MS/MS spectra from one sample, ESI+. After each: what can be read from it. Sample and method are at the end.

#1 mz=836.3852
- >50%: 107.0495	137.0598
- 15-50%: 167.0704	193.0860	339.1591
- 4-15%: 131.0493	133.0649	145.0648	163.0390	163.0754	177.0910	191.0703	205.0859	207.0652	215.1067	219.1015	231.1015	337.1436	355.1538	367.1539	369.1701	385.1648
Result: Likely formula C45H54O14 ([M+NH4]+, ion C45H58NO14+). Estimated probability 0.93. CE 27.5.
Peak assignments: m/z 107.0495 C7H7O+ | m/z 131.0493 C9H7O+ | m/z 133.0649 C9H9O+ | m/z 137.0598 C8H9O2+ | m/z 145.0648 C10H9O+ | m/z 163.0390 C9H7O3+ | m/z 163.0754 C10H11O2+ | m/z 167.0704 C9H11O3+ | m/z 177.0910 C11H13O2+ | m/z 191.0703 C11H11O3+ | m/z 193.0860 C11H13O3+ | m/z 205.0859 C12H13O3+ | m/z 207.0652 C11H11O4+ | m/z 215.1067 C14H15O2+ | m/z 219.1015 C13H15O3+ | m/z 231.1015 C14H15O3+ | m/z 337.1436 C21H21O4+ | m/z 339.1591 C21H23O4+ | m/z 355.1538 C21H23O5+ | m/z 367.1539 C22H23O5+ | m/z 369.1701 C22H25O5+ | m/z 385.1648 C22H25O6+

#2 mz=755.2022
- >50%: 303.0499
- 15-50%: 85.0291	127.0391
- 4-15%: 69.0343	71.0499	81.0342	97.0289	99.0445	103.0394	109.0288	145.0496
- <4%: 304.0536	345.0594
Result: Level 3: related to the [M+H]+ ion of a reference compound, COc1cc(O)c2c(=O)c(OC3OC(COC(=O)CC(C)(O)CC(=O)O)C(OC4OC(C)C(O)C(O)C4O)C(O)C3O)c(-c3ccc(O)cc3)oc2c1, with +O -CH2 (+1.9793 Da). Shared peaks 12, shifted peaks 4. Formula C33H38O20, [M+H]+. The scaffold is a hypothesis. CE 27.5.
Peak assignments: m/z 69.0343 C4H5O+ | m/z 71.0499 C4H7O+ | m/z 81.0342 C5H5O+ | m/z 85.0291 C4H5O2+ | m/z 97.0289 C5H5O2+ | m/z 99.0445 C5H7O2+ | m/z 103.0394 C4H7O3+ | m/z 109.0288 C6H5O2+ | m/z 127.0391 C6H7O3+ | m/z 303.0499 C15H11O7+

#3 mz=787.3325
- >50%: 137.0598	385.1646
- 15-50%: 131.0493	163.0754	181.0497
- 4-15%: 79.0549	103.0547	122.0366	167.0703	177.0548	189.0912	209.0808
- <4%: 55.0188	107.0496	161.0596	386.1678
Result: Unknown. CE 27.5.

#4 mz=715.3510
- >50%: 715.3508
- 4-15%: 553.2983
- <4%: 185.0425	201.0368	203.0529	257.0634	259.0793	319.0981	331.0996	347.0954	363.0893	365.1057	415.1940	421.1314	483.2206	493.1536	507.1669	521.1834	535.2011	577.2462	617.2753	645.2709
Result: Likely formula C33H56O15 ([M+Na]+, ion C33H56NaO15+). Estimated probability 0.93. CE 27.5.
Peak assignments: m/z 185.0425 C6H10NaO5+ | m/z 201.0368 C6H10NaO6+ | m/z 203.0529 C6H12NaO6+ | m/z 257.0634 C9H14NaO7+ | m/z 259.0793 C9H16NaO7+ | m/z 319.0981 C20H15O4+ | m/z 331.0996 C12H20NaO9+ | m/z 347.0954 C12H20NaO10+ | m/z 365.1057 C12H22NaO11+ | m/z 415.1940 C18H32NaO9+ | m/z 421.1314 C15H26NaO12+ | m/z 483.2206 C22H36NaO10+ | m/z 493.1536 C18H30NaO14+ | m/z 535.2011 C21H36NaO14+ | m/z 553.2983 C27H46NaO10+ | m/z 577.2462 C24H42NaO14+ | m/z 715.3508 precursor

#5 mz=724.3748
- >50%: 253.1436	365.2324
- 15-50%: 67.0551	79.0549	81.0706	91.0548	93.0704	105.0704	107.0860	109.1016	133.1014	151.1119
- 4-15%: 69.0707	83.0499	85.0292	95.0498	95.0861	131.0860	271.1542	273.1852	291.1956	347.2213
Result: Likely formula C33H54O16 ([M+NH4]+, ion C33H58NO16+). Estimated probability 0.96. CE 27.5.
Peak assignments: m/z 67.0551 C5H7+ | m/z 69.0707 C5H9+ | m/z 79.0549 C6H7+ | m/z 81.0706 C6H9+ | m/z 83.0499 C5H7O+ | m/z 85.0292 C4H5O2+ | m/z 91.0548 C7H7+ | m/z 93.0704 C7H9+ | m/z 95.0498 C6H7O+ | m/z 95.0861 C7H11+ | m/z 105.0704 C8H9+ | m/z 107.0860 C8H11+ | m/z 109.1016 C8H13+ | m/z 131.0860 C10H11+ | m/z 133.1014 C10H13+ | m/z 151.1119 C10H15O+ | m/z 253.1436 C14H21O4+ | m/z 271.1542 C14H23O5+ | m/z 273.1852 C18H25O2+ | m/z 291.1956 C18H27O3+ | m/z 347.2213 C21H31O4+ | m/z 365.2324 C21H33O5+

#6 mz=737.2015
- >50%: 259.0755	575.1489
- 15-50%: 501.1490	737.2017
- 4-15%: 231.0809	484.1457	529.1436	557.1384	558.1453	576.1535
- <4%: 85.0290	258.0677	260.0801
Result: No confident match or formula. CE 27.5.

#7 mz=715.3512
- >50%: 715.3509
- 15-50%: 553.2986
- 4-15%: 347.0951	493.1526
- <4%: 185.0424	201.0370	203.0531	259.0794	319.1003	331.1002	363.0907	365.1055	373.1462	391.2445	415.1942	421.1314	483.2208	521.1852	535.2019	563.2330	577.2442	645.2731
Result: Likely formula C33H56O15 ([M+Na]+, ion C33H56NaO15+). Estimated probability 0.93. CE 27.5.
Peak assignments: m/z 185.0424 C6H10NaO5+ | m/z 201.0370 C6H10NaO6+ | m/z 203.0531 C6H12NaO6+ | m/z 259.0794 C9H16NaO7+ | m/z 319.1003 C11H20NaO9+ | m/z 331.1002 C12H20NaO9+ | m/z 347.0951 C12H20NaO10+ | m/z 363.0907 C12H20NaO11+ | m/z 365.1055 C12H22NaO11+ | m/z 415.1942 C18H32NaO9+ | m/z 421.1314 C15H26NaO12+ | m/z 483.2208 C22H36NaO10+ | m/z 493.1526 C18H30NaO14+ | m/z 521.1852 C20H34NaO14+ | m/z 553.2986 C27H46NaO10+ | m/z 645.2731 C28H46NaO15+ (loss of C5H10) | m/z 715.3509 precursor

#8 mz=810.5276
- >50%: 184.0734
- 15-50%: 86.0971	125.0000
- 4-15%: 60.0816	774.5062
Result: The ion is C44H77NO10P+. Likely class: Glycerophospholipids. Estimated probability 0.99. CE 27.5.
Peak assignments: m/z 60.0816 C3H10N+ | m/z 86.0971 C5H12N+ | m/z 125.0000 C2H6O4P+ | m/z 184.0734 C5H15NO4P+ | m/z 774.5062 C44H73NO8P+ (loss of 2 H2O)
Candidates, with the chance of each: CCCCCC=CCC1C=CC(=O)C1=CC1OC1CCCC(=O)OC(COC(=O)CCCCCCCCCCCCCCC)COP(=O)(O)OCC[N+](C)(C)C as [M]+, p=0.09 | CCC=CCC=CC=CC(O)CCCCCCCC(=O)OCC(COP(=O)(O)OCC[N+](C)(C)C)OC(=O)CCCCCCCCc1oc(CCC)c(C)c1C as [M+H]+, p=0.05 | CCC=CCC=CC=CC(O)CCCCCCCC(=O)OC(COC(=O)CCCCCCCCc1oc(CCC)c(C)c1C)COP(=O)(O)OCC[N+](C)(C)C as [M+H]+, p=0.04 | CCC=CCC(O)C=CC=CCCCCCCCC(=O)OCC(COP(=O)(O)OCC[N+](C)(C)C)OC(=O)CCCCCCCCc1oc(CCC)c(C)c1C as [M+H]+, p=0.03 | none of these, p=0.79

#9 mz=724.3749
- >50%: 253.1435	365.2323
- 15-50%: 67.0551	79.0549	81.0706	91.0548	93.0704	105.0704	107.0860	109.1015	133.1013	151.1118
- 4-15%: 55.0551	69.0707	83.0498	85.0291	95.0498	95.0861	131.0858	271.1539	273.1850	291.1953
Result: Likely formula C33H54O16 ([M+NH4]+, ion C33H58NO16+). Estimated probability 0.96. CE 27.5.
Peak assignments: m/z 55.0551 C4H7+ | m/z 67.0551 C5H7+ | m/z 69.0707 C5H9+ | m/z 79.0549 C6H7+ | m/z 81.0706 C6H9+ | m/z 83.0498 C5H7O+ | m/z 85.0291 C4H5O2+ | m/z 91.0548 C7H7+ | m/z 93.0704 C7H9+ | m/z 95.0498 C6H7O+ | m/z 95.0861 C7H11+ | m/z 105.0704 C8H9+ | m/z 107.0860 C8H11+ | m/z 109.1015 C8H13+ | m/z 131.0858 C10H11+ | m/z 133.1013 C10H13+ | m/z 151.1118 C10H15O+ | m/z 253.1435 C14H21O4+ | m/z 271.1539 C14H23O5+ | m/z 273.1850 C18H25O2+ | m/z 291.1953 C18H27O3+ | m/z 365.2323 C21H33O5+

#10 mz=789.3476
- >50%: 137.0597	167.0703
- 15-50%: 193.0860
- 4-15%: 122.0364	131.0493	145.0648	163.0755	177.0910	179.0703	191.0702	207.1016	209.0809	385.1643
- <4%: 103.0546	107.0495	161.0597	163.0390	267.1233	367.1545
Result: No confident match or formula. CE 27.5.

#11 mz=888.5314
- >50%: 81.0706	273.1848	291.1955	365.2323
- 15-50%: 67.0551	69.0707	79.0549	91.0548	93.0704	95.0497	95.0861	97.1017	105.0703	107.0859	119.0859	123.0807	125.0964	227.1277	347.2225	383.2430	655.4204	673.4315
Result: Likely formula C45H74O16 ([M+NH4]+, ion C45H78NO16+). Estimated probability 0.94. CE 27.5.
Peak assignments: m/z 67.0551 C5H7+ | m/z 69.0707 C5H9+ | m/z 79.0549 C6H7+ | m/z 81.0706 C6H9+ | m/z 91.0548 C7H7+ | m/z 93.0704 C7H9+ | m/z 95.0497 C6H7O+ | m/z 95.0861 C7H11+ | m/z 97.1017 C7H13+ | m/z 105.0703 C8H9+ | m/z 107.0859 C8H11+ | m/z 119.0859 C9H11+ | m/z 123.0807 C8H11O+ | m/z 125.0964 C8H13O+ | m/z 227.1277 C12H19O4+ | m/z 273.1848 C18H25O2+ | m/z 291.1955 C18H27O3+ | m/z 347.2225 C21H31O4+ | m/z 365.2323 C21H33O5+ | m/z 383.2430 C21H35O6+

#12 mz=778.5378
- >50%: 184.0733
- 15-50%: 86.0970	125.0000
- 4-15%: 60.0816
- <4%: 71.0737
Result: phosphatidylcholine; PC 36:6; C44H76NO8P; [M+H]+. CE 27.5.
Peak assignments: m/z 60.0816 C3H10N+ | m/z 86.0970 C5H12N+ | m/z 125.0000 C2H6O4P+ | m/z 184.0733 C5H15NO4P+

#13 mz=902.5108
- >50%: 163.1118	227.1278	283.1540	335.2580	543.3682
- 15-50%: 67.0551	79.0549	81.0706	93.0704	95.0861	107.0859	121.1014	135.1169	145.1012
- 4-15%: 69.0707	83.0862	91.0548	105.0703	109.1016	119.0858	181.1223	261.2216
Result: Likely formula C45H72O17 ([M+NH4]+, ion C45H76NO17+). Estimated probability 0.93. CE 27.5.
Peak assignments: m/z 67.0551 C5H7+ | m/z 69.0707 C5H9+ | m/z 79.0549 C6H7+ | m/z 81.0706 C6H9+ | m/z 83.0862 C6H11+ | m/z 91.0548 C7H7+ | m/z 93.0704 C7H9+ | m/z 95.0861 C7H11+ | m/z 105.0703 C8H9+ | m/z 107.0859 C8H11+ | m/z 109.1016 C8H13+ | m/z 119.0858 C9H11+ | m/z 121.1014 C9H13+ | m/z 135.1169 C10H15+ | m/z 145.1012 C11H13+ | m/z 163.1118 C11H15O+ | m/z 181.1223 C11H17O2+ | m/z 227.1278 C12H19O4+ | m/z 261.2216 C18H29O+ | m/z 283.1540 C15H23O5+ | m/z 335.2580 C21H35O3+ | m/z 543.3682 C33H51O6+

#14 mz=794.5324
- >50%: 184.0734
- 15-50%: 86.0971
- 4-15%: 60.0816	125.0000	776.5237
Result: No annotation. CE 27.5.

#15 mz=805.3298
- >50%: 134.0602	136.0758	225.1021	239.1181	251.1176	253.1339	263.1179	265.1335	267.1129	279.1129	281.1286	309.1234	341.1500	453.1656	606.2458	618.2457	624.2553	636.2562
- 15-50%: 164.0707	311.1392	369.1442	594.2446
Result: Likely formula C41H48N4O13 ([M+H]+, ion C41H49N4O13+). Likely class: Tetrapyrroles and derivatives. Estimated probability 0.96. CE 27.5.
Peak assignments: m/z 134.0602 C8H8NO+ | m/z 136.0758 C8H10NO+ | m/z 164.0707 C9H10NO2+ | m/z 225.1021 C14H13N2O+ | m/z 239.1181 C15H15N2O+ | m/z 251.1176 C16H15N2O+ | m/z 253.1339 C16H17N2O+ | m/z 263.1179 C17H15N2O+ | m/z 265.1335 C17H17N2O+ | m/z 267.1129 C16H15N2O2+ | m/z 279.1129 C17H15N2O2+ | m/z 281.1286 C17H17N2O2+ | m/z 309.1234 C18H17N2O3+ | m/z 311.1392 C18H19N2O3+ | m/z 341.1500 C19H21N2O4+ | m/z 369.1442 C20H21N2O5+ | m/z 453.1656 C24H25N2O7+ | m/z 594.2446 C31H36N3O9+ | m/z 606.2458 C32H36N3O9+ | m/z 618.2457 C33H36N3O9+ | m/z 624.2553 C32H38N3O10+ | m/z 636.2562 C33H38N3O10+

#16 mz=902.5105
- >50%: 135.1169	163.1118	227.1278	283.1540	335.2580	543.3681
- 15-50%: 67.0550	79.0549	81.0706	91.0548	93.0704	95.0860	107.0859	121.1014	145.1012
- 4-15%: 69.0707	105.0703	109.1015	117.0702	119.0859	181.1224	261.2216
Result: Likely formula C45H72O17 ([M+NH4]+, ion C45H76NO17+). Estimated probability 0.93. CE 27.5.
Peak assignments: m/z 67.0550 C5H7+ | m/z 69.0707 C5H9+ | m/z 79.0549 C6H7+ | m/z 81.0706 C6H9+ | m/z 91.0548 C7H7+ | m/z 93.0704 C7H9+ | m/z 95.0860 C7H11+ | m/z 105.0703 C8H9+ | m/z 107.0859 C8H11+ | m/z 109.1015 C8H13+ | m/z 117.0702 C9H9+ | m/z 119.0859 C9H11+ | m/z 121.1014 C9H13+ | m/z 135.1169 C10H15+ | m/z 145.1012 C11H13+ | m/z 163.1118 C11H15O+ | m/z 181.1224 C11H17O2+ | m/z 227.1278 C12H19O4+ | m/z 261.2216 C18H29O+ | m/z 283.1540 C15H23O5+ | m/z 335.2580 C21H35O3+ | m/z 543.3681 C33H51O6+

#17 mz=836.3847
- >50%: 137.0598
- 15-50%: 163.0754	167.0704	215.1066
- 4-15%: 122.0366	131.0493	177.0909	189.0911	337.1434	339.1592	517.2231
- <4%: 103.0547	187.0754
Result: Likely formula C45H54O14 ([M+NH4]+, ion C45H58NO14+). Estimated probability 0.94. CE 27.5.
Peak assignments: m/z 131.0493 C9H7O+ | m/z 137.0598 C8H9O2+ | m/z 163.0754 C10H11O2+ | m/z 167.0704 C9H11O3+ | m/z 177.0909 C11H13O2+ | m/z 189.0911 C12H13O2+ | m/z 215.1066 C14H15O2+ | m/z 337.1434 C21H21O4+ | m/z 339.1592 C21H23O4+ | m/z 517.2231 C31H33O7+

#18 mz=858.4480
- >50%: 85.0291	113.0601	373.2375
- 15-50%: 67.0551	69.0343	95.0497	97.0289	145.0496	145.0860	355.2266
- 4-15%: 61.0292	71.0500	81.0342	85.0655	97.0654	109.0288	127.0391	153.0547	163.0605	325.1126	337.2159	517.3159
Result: C42H64O17, [M+NH4]+, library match (level 2). SMILES COC1CC(OC2CCC3(C)C(CCC45CCC(C6=CC(=O)OC6)C(C)(CCC43)C5=O)C2)OC(C)C1OC1OC(COC2OC(CO)C(O)C(O)C2O)C(O)C(O)C1O Isomers are not excluded. Class: Organooxygen compounds. CE 27.5.
Peak assignments: m/z 61.0292 C2H5O2+ | m/z 67.0551 C5H7+ | m/z 69.0343 C4H5O+ | m/z 71.0500 C4H7O+ | m/z 81.0342 C5H5O+ | m/z 85.0291 C4H5O2+ | m/z 85.0655 C5H9O+ | m/z 95.0497 C6H7O+ | m/z 97.0289 C5H5O2+ | m/z 97.0654 C6H9O+ | m/z 109.0288 C6H5O2+ | m/z 113.0601 C6H9O2+ | m/z 127.0391 C6H7O3+ | m/z 145.0496 C6H9O4+ | m/z 145.0860 C7H13O3+ | m/z 153.0547 C8H9O3+ | m/z 337.2159 C23H29O2+ | m/z 355.2266 C23H31O3+ | m/z 373.2375 C23H33O4+

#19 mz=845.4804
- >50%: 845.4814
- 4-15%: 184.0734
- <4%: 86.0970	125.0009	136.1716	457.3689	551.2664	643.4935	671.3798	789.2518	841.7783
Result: Unknown. CE 27.5.

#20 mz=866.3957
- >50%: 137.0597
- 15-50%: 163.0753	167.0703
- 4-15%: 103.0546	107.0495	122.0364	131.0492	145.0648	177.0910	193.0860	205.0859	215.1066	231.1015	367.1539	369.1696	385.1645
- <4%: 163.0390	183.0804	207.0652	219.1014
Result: No annotation. CE 27.5.

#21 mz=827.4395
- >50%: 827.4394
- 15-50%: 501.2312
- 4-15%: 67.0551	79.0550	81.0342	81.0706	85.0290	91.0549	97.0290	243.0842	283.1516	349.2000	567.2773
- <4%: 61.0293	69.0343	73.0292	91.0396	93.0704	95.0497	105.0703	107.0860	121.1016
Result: Likely formula C40H68O16 ([M+Na]+, ion C40H68NaO16+). Estimated probability 0.92. CE 27.5.
Peak assignments: m/z 61.0293 C2H5O2+ | m/z 67.0551 C5H7+ | m/z 69.0343 C4H5O+ | m/z 73.0292 C3H5O2+ | m/z 79.0550 C6H7+ | m/z 81.0342 C5H5O+ | m/z 81.0706 C6H9+ | m/z 85.0290 C4H5O2+ | m/z 91.0396 C3H7O3+ | m/z 91.0549 C7H7+ | m/z 93.0704 C7H9+ | m/z 95.0497 C6H7O+ | m/z 97.0290 C5H5O2+ | m/z 105.0703 C8H9+ | m/z 107.0860 C8H11+ | m/z 121.1016 C9H13+ | m/z 243.0842 C9H16NaO6+ | m/z 283.1516 C13H24NaO5+ | m/z 349.2000 C18H30NaO5+ | m/z 501.2312 C22H38NaO11+ | m/z 567.2773 C27H44NaO11+ | m/z 827.4394 precursor

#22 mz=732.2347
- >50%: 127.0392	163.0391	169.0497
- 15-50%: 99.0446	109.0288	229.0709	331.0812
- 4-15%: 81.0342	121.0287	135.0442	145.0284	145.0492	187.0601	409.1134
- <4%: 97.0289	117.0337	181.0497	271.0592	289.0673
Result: Likely formula C31H38O19 ([M+NH4]+, ion C31H42NO19+). Likely class: Carboxylic acids and derivatives. Estimated probability 0.97. CE 27.5.
Peak assignments: m/z 81.0342 C5H5O+ | m/z 99.0446 C5H7O2+ | m/z 109.0288 C6H5O2+ | m/z 121.0287 C7H5O2+ | m/z 127.0392 C6H7O3+ | m/z 135.0442 C8H7O2+ | m/z 145.0284 C9H5O2+ | m/z 145.0492 C6H9O4+ | m/z 163.0391 C9H7O3+ | m/z 169.0497 C8H9O4+ | m/z 187.0601 C8H11O5+ | m/z 229.0709 C10H13O6+ | m/z 331.0812 C17H15O7+ | m/z 409.1134 C19H21O10+

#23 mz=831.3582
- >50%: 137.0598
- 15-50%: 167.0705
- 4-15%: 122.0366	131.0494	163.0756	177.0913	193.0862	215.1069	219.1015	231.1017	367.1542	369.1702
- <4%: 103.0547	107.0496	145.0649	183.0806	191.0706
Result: Unknown. CE 27.5.

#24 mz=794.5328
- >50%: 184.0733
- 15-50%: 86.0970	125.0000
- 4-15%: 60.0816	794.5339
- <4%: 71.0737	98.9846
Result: No annotation. CE 27.5.

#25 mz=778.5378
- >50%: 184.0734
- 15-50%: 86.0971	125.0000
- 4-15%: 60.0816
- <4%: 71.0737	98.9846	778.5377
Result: Fragments are those of a phosphatidylcholine. Mass fits PC 36:6, C44H76NO8P, as [M+H]+. Sum composition; the individual chains are not resolved. CE 27.5.
Peak assignments: m/z 60.0816 C3H10N+ | m/z 86.0971 C5H12N+ | m/z 125.0000 C2H6O4P+ | m/z 184.0734 C5H15NO4P+ | m/z 778.5377 precursor

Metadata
Organism listed for the study: Musa balbisiana
Acquired on: Q Exactive
Dataset: Reference metabolome of Musa balbisiana, several tissues, redundant spectra removed
